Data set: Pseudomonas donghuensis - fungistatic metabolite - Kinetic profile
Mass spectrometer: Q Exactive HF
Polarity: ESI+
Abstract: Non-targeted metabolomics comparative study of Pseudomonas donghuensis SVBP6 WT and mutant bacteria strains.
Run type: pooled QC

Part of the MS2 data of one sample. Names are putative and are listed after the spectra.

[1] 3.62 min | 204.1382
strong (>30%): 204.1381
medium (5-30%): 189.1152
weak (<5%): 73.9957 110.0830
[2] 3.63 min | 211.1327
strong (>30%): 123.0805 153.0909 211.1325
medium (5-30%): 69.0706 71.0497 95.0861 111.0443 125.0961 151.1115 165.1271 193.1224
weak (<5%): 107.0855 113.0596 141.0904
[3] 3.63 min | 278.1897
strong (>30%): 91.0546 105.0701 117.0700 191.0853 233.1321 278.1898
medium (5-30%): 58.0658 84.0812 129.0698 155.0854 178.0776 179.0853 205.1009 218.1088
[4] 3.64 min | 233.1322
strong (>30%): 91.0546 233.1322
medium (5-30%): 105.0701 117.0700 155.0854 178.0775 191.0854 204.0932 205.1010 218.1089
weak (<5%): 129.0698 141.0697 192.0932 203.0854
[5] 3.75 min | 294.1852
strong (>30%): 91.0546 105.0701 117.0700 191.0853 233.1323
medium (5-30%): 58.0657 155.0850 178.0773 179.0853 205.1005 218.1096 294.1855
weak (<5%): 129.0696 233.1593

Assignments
1 (204.1382): Ion formula C13H18NO+; adduct and structure open. (p = 0.95).
Structure candidates, most likely first: 0.34 COc1cc2c3c(c1)CCCN3CCC2 as [M+H]+; 0.03 5-Methoxy-1,2,3,3-tetramethyl-3H-indolium, COc1ccc2c(c1)C(C)(C)C(C)=[N+]2C as [M]+; 0.63 none of these
Peak formulas, by exact mass: m/z 204.1381 precursor; m/z 189.1152 C12H15NO+•
2 (211.1327): Ion formula C12H19O3+; adduct and structure open.
Peak formulas, by exact mass: m/z 211.1325 precursor; m/z 193.1224 C12H17O2+ (H2O lost); m/z 165.1271 C11H17O+ (CH2O2 lost); m/z 153.0909 C9H13O2+ (C3H6O lost); m/z 151.1115 C10H15O+ (C2H4O2 lost); m/z 141.0904 C8H13O2+ (C4H6O lost); m/z 125.0961 C8H13O+ (C4H6O2 lost); m/z 123.0805 C8H11O+ (C4H8O2 lost); m/z 113.0596 C6H9O2+ (C6H10O lost); m/z 111.0443 C6H7O2+; m/z 107.0855 C8H11+; m/z 95.0861 C7H11+; m/z 71.0497 C4H7O+; m/z 69.0706 C5H9+
3 (278.1897): Putatively Amitriptyline (C20H23N, [M+H]+): c1cccc2c1CCc1ccccc1C2=CCCN(C)C. Class: Benzenoids / Dibenzocycloheptenes.
Peak formulas, by exact mass: m/z 278.1898 precursor; m/z 233.1321 C18H17+ (C2H7N lost); m/z 218.1088 C17H14+•; m/z 205.1009 C16H13+ (piece *C=C1c2ccccc2CCc2ccccc21); m/z 191.0853 C15H11+ (C5H13N lost); m/z 179.0853 C14H11+ (C6H13N lost); m/z 155.0854 C12H11+; m/z 129.0698 C10H9+; m/z 117.0700 C9H9+; m/z 105.0701 C8H9+; m/z 91.0546 C7H7+ benzyl/tropylium; m/z 84.0812 C5H10N+; m/z 58.0658 C3H8N+ dimethyliminium
4 (233.1322): Ion formula C18H17+; adduct and structure open. (p = 1.00) Possibly an in-source product of 3.
Peak formulas, by exact mass: m/z 233.1322 precursor; m/z 218.1089 C17H14+•; m/z 205.1010 C16H13+ (C2H4 lost); m/z 204.0932 C16H12+•; m/z 203.0854 C16H11+ (C2H6 lost); m/z 191.0854 C15H11+ (C3H6 lost); m/z 155.0854 C12H11+ (C6H6 lost); m/z 141.0697 C11H9+ (C7H8 lost); m/z 129.0698 C10H9+; m/z 117.0700 C9H9+; m/z 105.0701 C8H9+; m/z 91.0546 C7H7+
5 (294.1852): Ion formula C20H24NO+; adduct and structure open.
Peak formulas, by exact mass: m/z 294.1855 precursor; m/z 233.1323 C18H17+ (C2H7NO lost); m/z 218.1096 C17H14+•; m/z 205.1005 C16H13+ (C4H11NO lost); m/z 191.0853 C15H11+; m/z 179.0853 C14H11+; m/z 155.0850 C12H11+; m/z 129.0696 C10H9+; m/z 117.0700 C9H9+; m/z 105.0701 C8H9+; m/z 91.0546 C7H7+; m/z 58.0657 C3H8N+
